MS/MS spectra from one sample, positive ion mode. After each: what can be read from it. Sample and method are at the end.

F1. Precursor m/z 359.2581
data = [(81.070, 185, "C6H9+"), (95.086, 163, "C7H11+"), (105.070, 155, "C8H9+"), (107.086, 378, "C8H11+"), (119.085, 272, "C9H11+"), (121.101, 183, "C9H13+"), (133.101, 280, "C10H13+"), (145.101, 213, "C11H13+"), (147.117, 226, "C11H15+"), (159.117, 233, "C12H15+"), (161.133, 246, "C12H17+"), (171.117, 227, "C13H15+"), (173.133, 238, "C13H17+"), (185.132, 307, "C14H17+"), (187.148, 225, "C14H19+"), (199.149, 153, "C15H19+"), (213.164, 163, "C16H21+"), (233.154, 313, "C15H21O2+"), (247.169, 375, "C16H23O2+"), (323.237, 226, "C23H31O+"), (341.248, 999, "C23H33O2+"), (359.259, 643, "C23H35O3+ precursor")]
Result: The ion is C23H35O3+. Likely class: Steroids and steroid derivatives. Elutes at 244 s.

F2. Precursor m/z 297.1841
data = [(95.049, 30), (111.044, 81, "C6H7O2+"), (113.060, 59, "C6H9O2+"), (125.060, 35), (143.086, 48, "C11H11+"), (147.117, 49, "C11H15+"), (167.085, 85, "C13H11+"), (169.101, 49, "C13H13+"), (173.132, 174, "C13H17+"), (181.101, 67, "C14H13+"), (185.132, 29), (187.148, 48, "C14H19+"), (195.117, 31), (197.132, 52, "C15H17+"), (209.133, 999, "C16H17+"), (210.136, 73), (211.148, 30), (237.128, 80, "C17H17O+"), (251.179, 762, "C19H23+"), (252.183, 74), (279.174, 39), (297.184, 492, "C20H25O2+ precursor")]
Result: C20H25O2+; most likely C20H24O2 as [M+H]+. No structure assigned. Elutes at 245 s.
Candidates for C20H24O2 [M+H]+, with the chance of each: CC(C)c1ccc2c(c1)CCC1C3=C(CCC21C)C(=O)OC3 (0.44) | other (0.56)

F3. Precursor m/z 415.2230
data = [(81.070, 40), (94.065, 108, "C6H8N+"), (95.086, 44, "C7H11+"), (107.049, 663, "C7H7O+"), (109.101, 35), (133.102, 33), (136.076, 122, "C8H10NO+"), (138.091, 45, "C8H12NO+"), (145.101, 35), (154.086, 436, "C8H12NO2+"), (156.102, 55, "C8H14NO2+"), (166.086, 279, "C9H12NO2+"), (200.107, 204, "C13H14NO+"), (258.112, 227, "C15H16NO3+"), (260.128, 999, "C15H18NO3+"), (261.130, 65), (272.128, 237, "C16H18NO3+"), (290.138, 34), (291.169, 97, "C16H23N2O3+"), (379.300, 32), (397.211, 184, "C23H29N2O4+"), (397.318, 50)]
Result: The ion is C23H31N2O5+. Elutes at 245 s.

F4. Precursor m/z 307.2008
data = [(83.086, 46, "C6H11+"), (122.096, 331, "C8H12N+"), (126.091, 73, "C7H12NO+"), (164.107, 100, "C10H14NO+"), (182.118, 999, "C10H16NO2+"), (183.121, 44), (247.180, 201, "C15H23N2O+"), (289.191, 23), (307.201, 116, "C17H27N2O3+ precursor")]
Result: Ion formula probably C17H27N2O3+. Elutes at 246 s.

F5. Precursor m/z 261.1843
data = [(69.070, 49, "C5H9+"), (81.070, 175, "C6H9+"), (83.086, 56, "C6H11+"), (95.086, 79, "C7H11+"), (99.044, 48, "C5H7O2+"), (107.085, 56, "C8H11+"), (121.101, 72, "C9H13+"), (133.101, 178, "C10H13+"), (135.117, 52, "C10H15+"), (145.101, 124, "C11H13+"), (147.117, 82, "C11H15+"), (151.112, 66, "C10H15O+"), (159.117, 372, "C12H15+"), (173.132, 52, "C13H17+"), (179.107, 49, "C11H15O2+"), (205.122, 51, "C13H17O2+"), (215.144, 109, "C15H19O+"), (215.180, 999, "C16H23+"), (216.182, 56), (243.138, 141), (243.174, 86, "C17H23O+"), (261.185, 304, "C17H25O2+ precursor")]
Result: The ion is C17H25O2+. Elutes at 246 s.

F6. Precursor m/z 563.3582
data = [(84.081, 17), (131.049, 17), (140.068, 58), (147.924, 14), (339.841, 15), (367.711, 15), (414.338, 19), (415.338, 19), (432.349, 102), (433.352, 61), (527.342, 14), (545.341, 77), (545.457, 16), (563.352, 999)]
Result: Unknown. Elutes at 246 s.

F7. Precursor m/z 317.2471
data = [(81.070, 407, "C6H9+"), (93.070, 330, "C7H9+"), (95.086, 426, "C7H11+"), (105.070, 405, "C8H9+"), (107.086, 412, "C8H11+"), (109.101, 324, "C8H13+"), (119.086, 422, "C9H11+"), (121.101, 461, "C9H13+"), (131.085, 284, "C10H11+"), (133.101, 427, "C10H13+"), (135.117, 630, "C10H15+"), (145.101, 368, "C11H13+"), (147.117, 504, "C11H15+"), (159.116, 350, "C12H15+"), (161.133, 743, "C12H17+"), (173.132, 351, "C13H17+"), (175.149, 298, "C13H19+"), (187.148, 351, "C14H19+"), (281.226, 819, "C21H29+"), (299.125, 409), (299.236, 999, "C21H31O+"), (317.248, 721, "C21H33O2+ precursor")]
Result: C21H33O2+; most likely C21H32O2 as [M+H]+. No structure assigned. Likely class: Steroids and steroid derivatives. Elutes at 246 s.
Candidates, with the chance of each: CC(=O)C1=CCC2C3CCC4CC(O)CCC4(C)C3CCC12C as [M+H]+ (0.23) | CC(=O)C1(O)CCC2C3CCC4CC(O)CCC4(C)C3CCC21C as [M+H-H2O]+ (0.05) | 3alpha,12alpha-Dihydroxy-5beta-pregnan-20-one, CC(=O)C1CCC2C3CCC4CC(O)CCC4(C)C3CC(O)C12C as [M+H-H2O]+ (0.03) | other (0.69)

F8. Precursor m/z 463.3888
data = [(72.081, 349, "C4H10N+"), (81.070, 261, "C6H9+"), (89.060, 146), (93.070, 84, "C7H9+"), (95.086, 242, "C7H11+"), (107.085, 169, "C8H11+"), (109.101, 258, "C8H13+"), (119.085, 87, "C9H11+"), (145.101, 144, "C11H13+"), (147.117, 188, "C11H15+"), (159.117, 160, "C12H15+"), (171.116, 140, "C13H15+"), (180.102, 133, "C10H14NO2+"), (409.274, 219), (410.341, 83, "C28H44NO+"), (427.285, 247), (427.369, 311, "C28H47N2O+"), (428.354, 166, "C28H46NO2+"), (445.293, 345), (445.381, 338, "C28H49N2O2+"), (446.363, 222, "C28H48NO3+"), (463.389, 999, "C28H51N2O3+ precursor")]
Result: C28H51N2O3+; most likely C28H50N2O3 as [M+H]+. No structure assigned. Likely class: Steroids and steroid derivatives. Elutes at 247 s.
Candidates for C28H50N2O3 [M+H]+, with the chance of each: CC(CCC(=O)NCCCCN)C1CCC2C3CC(O)C4CC(O)CCC4(C)C3CCC12C (in silico) (0.14) | CC(CCC(=O)NCCCCN)C1CCC2C3C(O)C(O)C4CCCCC4(C)C3CCC12C (in silico) (0.03) | other (0.83)

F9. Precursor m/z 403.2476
data = [(81.070, 35, "C6H9+"), (95.085, 33, "C7H11+"), (107.086, 33, "C8H11+"), (135.080, 53, "C9H11O+"), (201.127, 51, "C14H17O+"), (209.132, 36, "C16H17+"), (227.143, 52, "C16H19O+"), (237.128, 36), (241.122, 54, "C16H17O2+"), (245.153, 47, "C16H21O2+"), (255.138, 79, "C17H19O2+"), (273.148, 118, "C17H21O3+"), (321.220, 60, "C23H29O+"), (331.205, 54, "C24H27O+"), (339.232, 76, "C23H31O2+"), (349.216, 171, "C24H29O2+"), (357.243, 61, "C23H33O3+"), (367.227, 443, "C24H31O3+"), (368.230, 63), (385.237, 483, "C24H33O4+"), (386.241, 65), (403.248, 999, "C24H35O5+ precursor")]
Result: The ion is C24H35O5+. Likely class: Steroids and steroid derivatives. Elutes at 247 s.

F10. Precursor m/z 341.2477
data = [(81.070, 189, "C6H9+"), (93.070, 123, "C7H9+"), (95.085, 160, "C7H11+"), (105.070, 158, "C8H9+"), (109.101, 71, "C8H13+"), (121.101, 148, "C9H13+"), (131.085, 63, "C10H11+"), (133.101, 183, "C10H13+"), (135.116, 61, "C10H15+"), (145.101, 159, "C11H13+"), (147.117, 70, "C11H15+"), (157.101, 65, "C12H13+"), (159.117, 271, "C12H15+"), (161.133, 198, "C12H17+"), (171.117, 109, "C13H15+"), (173.132, 121, "C13H17+"), (199.148, 193, "C15H19+"), (213.165, 64, "C16H21+"), (219.065, 64), (281.226, 220, "C21H29+"), (323.236, 197, "C23H31O+"), (341.248, 999, "C23H33O2+ precursor")]
Result: The ion is C23H33O2+. Elutes at 248 s.

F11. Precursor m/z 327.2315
data = [(81.070, 84, "C6H9+"), (93.070, 177, "C7H9+"), (95.086, 204, "C7H11+"), (105.070, 154, "C8H9+"), (107.085, 259, "C8H11+"), (109.101, 142, "C8H13+"), (119.086, 181, "C9H11+"), (121.101, 250, "C9H13+"), (133.101, 150, "C10H13+"), (135.116, 85, "C10H15+"), (145.101, 158, "C11H13+"), (147.117, 194, "C11H15+"), (157.103, 117), (159.117, 525, "C12H15+"), (161.133, 89, "C12H17+"), (173.132, 155, "C13H17+"), (185.132, 134, "C14H17+"), (253.195, 935, "C19H25+"), (254.199, 88), (281.226, 200, "C21H29+"), (309.219, 202), (327.232, 999, "C22H31O2+ precursor")]
Result: The ion is C22H31O2+. Elutes at 250 s.

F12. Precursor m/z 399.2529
data = [(81.070, 46, "C6H9+"), (85.065, 41, "C5H9O+"), (95.086, 39, "C7H11+"), (101.060, 54, "C5H9O2+"), (107.085, 153, "C8H11+"), (135.080, 55, "C9H11O+"), (145.101, 71, "C11H13+"), (173.096, 56, "C12H13O+"), (209.132, 40, "C16H17+"), (213.128, 43, "C15H17O+"), (223.112, 52, "C16H15O+"), (227.143, 129, "C16H19O+"), (229.159, 41, "C16H21O+"), (241.123, 62, "C16H17O2+"), (255.137, 117, "C17H19O2+"), (273.148, 397, "C17H21O3+"), (299.199, 50, "C20H27O2+"), (353.248, 161, "C24H33O2+"), (363.232, 200, "C25H31O2+"), (381.243, 443, "C25H33O3+"), (382.246, 68), (399.253, 999, "C25H35O4+ precursor")]
Result: The ion is C25H35O4+. Elutes at 252 s.

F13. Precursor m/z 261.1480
data = [(99.044, 421, "C5H7O2+"), (101.060, 187, "C5H9O2+"), (119.085, 123, "C9H11+"), (133.101, 220, "C10H13+"), (135.080, 122, "C9H11O+"), (147.080, 242, "C10H11O+"), (148.088, 76), (159.080, 173, "C11H11O+"), (161.096, 123, "C11H13O+"), (163.075, 109, "C10H11O2+"), (173.096, 95, "C12H13O+"), (173.132, 152, "C13H17+"), (183.117, 164, "C14H15+"), (187.112, 97, "C13H15O+"), (197.132, 141, "C15H17+"), (199.112, 368, "C14H15O+"), (201.127, 228, "C14H17O+"), (215.143, 464, "C15H19O+"), (225.128, 189, "C16H17O+"), (243.138, 999, "C16H19O2+"), (244.141, 85), (261.148, 772, "C16H21O3+ precursor")]
Result: The ion is C16H21O3+. Elutes at 255 s.

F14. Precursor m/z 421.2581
data = [(81.070, 217, "C6H9+"), (95.085, 185, "C7H11+"), (99.044, 135, "C5H7O2+"), (107.085, 179, "C8H11+"), (109.101, 163, "C8H13+"), (119.086, 145, "C9H11+"), (133.101, 220, "C10H13+"), (145.101, 144, "C11H13+"), (157.100, 246, "C12H13+"), (159.117, 172, "C12H15+"), (197.133, 139, "C15H17+"), (259.169, 223, "C17H23O2+"), (339.232, 216, "C23H31O2+"), (349.217, 238, "C24H29O2+"), (357.243, 999, "C23H33O3+"), (367.226, 463, "C24H31O3+"), (369.243, 155), (375.254, 478, "C23H35O4+"), (385.237, 300, "C24H33O4+"), (403.241, 424), (403.289, 147), (421.259, 186, "C24H37O6+ precursor")]
Result: The ion is C24H37O6+. Elutes at 255 s.

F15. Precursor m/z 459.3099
data = [(69.070, 348, "C5H9+"), (70.065, 149), (81.070, 336, "C6H9+"), (83.086, 175, "C6H11+"), (95.086, 416, "C7H11+"), (107.086, 201, "C8H11+"), (109.101, 185, "C8H13+"), (119.085, 194, "C9H11+"), (121.065, 200, "C8H9O+"), (121.101, 165, "C9H13+"), (133.101, 186, "C10H13+"), (145.101, 385, "C11H13+"), (151.112, 360, "C10H15O+"), (159.117, 450, "C12H15+"), (171.117, 166, "C13H15+"), (185.132, 147, "C14H17+"), (329.248, 999, "C22H33O2+"), (405.279, 191, "C28H37O2+"), (423.243, 253), (423.292, 339), (441.251, 232), (441.301, 439, "C28H41O4+")]
Result: The ion is best explained as C28H43O5+. Elutes at 256 s.

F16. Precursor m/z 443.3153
data = [(81.070, 222, "C6H9+"), (93.070, 143, "C7H9+"), (95.086, 294), (107.086, 255, "C8H11+"), (109.101, 206, "C8H13+"), (119.086, 171, "C9H11+"), (121.101, 176, "C9H13+"), (133.101, 161, "C10H13+"), (145.101, 219, "C11H13+"), (159.117, 259, "C12H15+"), (211.148, 188, "C16H19+"), (229.159, 157, "C16H21O+"), (335.237, 367), (336.240, 267), (353.248, 999, "C24H33O2+"), (354.252, 611), (371.258, 875, "C24H35O3+"), (372.262, 546), (389.270, 659, "C24H37O4+"), (390.272, 384), (425.309, 283), (443.322, 167)]
Result: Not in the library, but it fragments like a known compound (CC(CCC(=O)OCC=CCO)C1CCC2C3C(=O)CC4CC(=O)CCC4(C)C3CCC12C) offset by -15.9949 = -O. That gives C28H42O4 ([M+H]+). The formula is firmer than the structure. Elutes at 256 s.

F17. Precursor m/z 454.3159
data = [(81.070, 211, "C6H9+"), (95.086, 170, "C7H11+"), (105.070, 194, "C8H9+"), (107.086, 268, "C8H11+"), (109.101, 171, "C8H13+"), (119.085, 203, "C9H11+"), (121.101, 230, "C9H13+"), (145.101, 454, "C11H13+"), (147.117, 999, "C11H15+"), (157.102, 226, "C12H13+"), (159.117, 531, "C12H15+"), (161.133, 224, "C12H17+"), (165.128, 588, "C11H17O+"), (173.132, 330, "C13H17+"), (193.123, 193, "C12H17O2+"), (305.228, 252, "C23H29+"), (323.237, 273, "C23H31O+"), (347.236, 186), (355.263, 252, "C24H35O2+"), (365.248, 597, "C25H33O2+"), (383.258, 824, "C25H35O3+"), (401.270, 214, "C25H37O4+")]
Result: C25H44NO6+; most likely C25H40O6 as [M+NH4]+. No structure assigned. Likely class: Steroids and steroid derivatives. Elutes at 257 s.

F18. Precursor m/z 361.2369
data = [(67.055, 63, "C5H7+"), (81.070, 128, "C6H9+"), (95.086, 106, "C7H11+"), (107.086, 163, "C8H11+"), (121.101, 189, "C9H13+"), (133.101, 113, "C10H13+"), (135.117, 72, "C10H15+"), (145.101, 71, "C11H13+"), (147.117, 70, "C11H15+"), (157.101, 87, "C12H13+"), (161.132, 67, "C12H17+"), (163.112, 62, "C11H15O+"), (167.106, 108, "C10H15O2+"), (175.112, 300, "C12H15O+"), (201.127, 95, "C14H17O+"), (251.180, 96, "C19H23+"), (269.190, 178, "C19H25O+"), (297.221, 103, "C21H29O+"), (325.217, 123, "C22H29O2+"), (343.227, 999, "C22H31O3+"), (344.230, 110), (361.237, 639, "C22H33O4+ precursor")]
Result: C22H33O4+; most likely C22H32O4 as [M+H]+. No structure assigned. Likely class: Steroids and steroid derivatives. Elutes at 258 s.
Candidates for C22H32O4 [M+H]+, with the chance of each: 9alpha-hydroxy-3-oxo-23,24-bisnorchol-4-en-22-oate, CC(C(=O)O)C1CCC2C3CCC4=CC(=O)CCC4(C)C3(O)CCC12C (0.06) | CC(C(=O)O)C1CCC2C3CCC4CC5CCC4(C)C3(O5)C(=O)CC12C (0.04) | CC(C(=O)O)C1CCC2C3=CC(=O)C4CC(O)CCC4(C)C3CCC21C (in silico) (0.03) | other (0.87)

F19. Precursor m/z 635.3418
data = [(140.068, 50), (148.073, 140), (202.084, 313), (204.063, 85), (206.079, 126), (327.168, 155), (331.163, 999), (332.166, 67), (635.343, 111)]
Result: Unknown. Elutes at 259 s.

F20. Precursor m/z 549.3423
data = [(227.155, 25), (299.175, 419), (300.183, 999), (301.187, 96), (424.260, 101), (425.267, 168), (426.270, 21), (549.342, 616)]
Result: Unassigned. Elutes at 259 s.

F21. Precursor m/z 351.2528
data = [(81.070, 261, "C6H9+"), (93.070, 254, "C7H9+"), (95.086, 312, "C7H11+"), (107.086, 367, "C8H11+"), (109.101, 212, "C8H13+"), (119.086, 215, "C9H11+"), (121.101, 271, "C9H13+"), (133.101, 276, "C10H13+"), (135.117, 259, "C10H15+"), (145.101, 190, "C11H13+"), (147.117, 398, "C11H15+"), (149.133, 370, "C11H17+"), (151.112, 198, "C10H15O+"), (159.117, 225, "C12H15+"), (255.211, 176, "C19H27+"), (279.211, 320, "C21H27+"), (287.200, 181), (289.217, 261), (297.221, 645, "C21H29O+"), (315.232, 824, "C21H31O2+"), (333.242, 999, "C21H33O3+"), (351.253, 537, "C21H35O4+ precursor")]
Result: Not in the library, but it fragments like Alfaxalone (CC(=O)C1CCC2C3CCC4CC(O)CCC4(C)C3C(=O)CC12C) offset by +18.0106 = +H2O. Ion formula C21H35O4+. Probably water added: a hydrated form, or a less dehydrated ion of the same compound; the site is not known. The formula is firmer than the structure. Elutes at 259 s.

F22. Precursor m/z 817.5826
data = [(80.054, 30), (81.070, 41, "C6H9+"), (89.060, 54), (102.067, 23), (133.102, 33), (147.117, 26), (149.132, 29), (159.117, 95, "C12H15+"), (161.133, 150, "C12H17+"), (173.133, 23), (175.148, 41, "C13H19+"), (185.133, 27), (187.148, 38), (207.138, 26), (253.188, 25), (301.215, 31), (313.218, 30), (337.253, 100, "C24H33O+"), (355.263, 999, "C24H35O2+"), (356.267, 175), (373.274, 589, "C24H37O3+"), (374.279, 27)]
Result: The ion is C48H81O10+. Elutes at 261 s.
Candidates for C24H40O5 [2M+H]+, with the chance of each: Muricholic acid, CC(CCC(=O)O)C1CCC2C3C(O)C(O)C4CC(O)CCC4(C)C3CCC12C (0.30) | other (0.70)

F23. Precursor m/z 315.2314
data = [(81.070, 73, "C6H9+"), (95.086, 76, "C7H11+"), (107.085, 47, "C8H11+"), (119.086, 46, "C9H11+"), (133.101, 55, "C10H13+"), (145.101, 56, "C11H13+"), (149.060, 60, "C9H9O2+"), (157.101, 50, "C12H13+"), (175.112, 113, "C12H15O+"), (183.117, 44, "C14H15+"), (189.127, 80, "C13H17O+"), (195.117, 266), (209.133, 65), (213.127, 77, "C15H17O+"), (223.149, 72), (251.179, 598, "C19H23+"), (252.183, 92), (269.190, 999, "C19H25O+"), (270.193, 118), (279.174, 47), (297.185, 119), (315.232, 185, "C21H31O2+ precursor")]
Result: The ion is C21H31O2+. Elutes at 261 s.

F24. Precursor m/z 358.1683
data = [(99.044, 74, "C5H7O2+"), (133.101, 26), (147.080, 20), (148.088, 29), (199.112, 46, "C14H15O+"), (215.143, 62, "C15H19O+"), (227.074, 195, "C11H15O3S+"), (243.138, 742, "C16H19O2+"), (244.141, 53), (261.148, 999, "C16H21O3+"), (262.152, 76), (323.131, 30), (341.142, 354, "C17H25O5S+"), (342.146, 24)]
Result: The ion is C17H28NO5S+. Elutes at 263 s.

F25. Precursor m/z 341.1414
data = [(99.044, 120, "C5H7O2+"), (101.060, 21), (107.086, 21), (133.101, 52, "C10H13+"), (135.080, 21), (147.080, 20), (148.089, 75), (161.096, 23), (199.112, 113, "C14H15O+"), (201.128, 59, "C14H17O+"), (215.143, 120, "C15H19O+"), (227.074, 248, "C11H15O3S+"), (243.138, 994, "C16H19O2+"), (244.141, 77), (261.148, 999, "C16H21O3+"), (262.151, 80), (341.142, 119, "C17H25O5S+ precursor")]
Result: The ion is C17H25O5S+. This ion alone may not settle the call. Elutes at 263 s.

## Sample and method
Sample origin: Rattus norvegicus
Instrument: maXis
Method: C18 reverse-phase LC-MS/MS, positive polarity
Material: feces
Dataset: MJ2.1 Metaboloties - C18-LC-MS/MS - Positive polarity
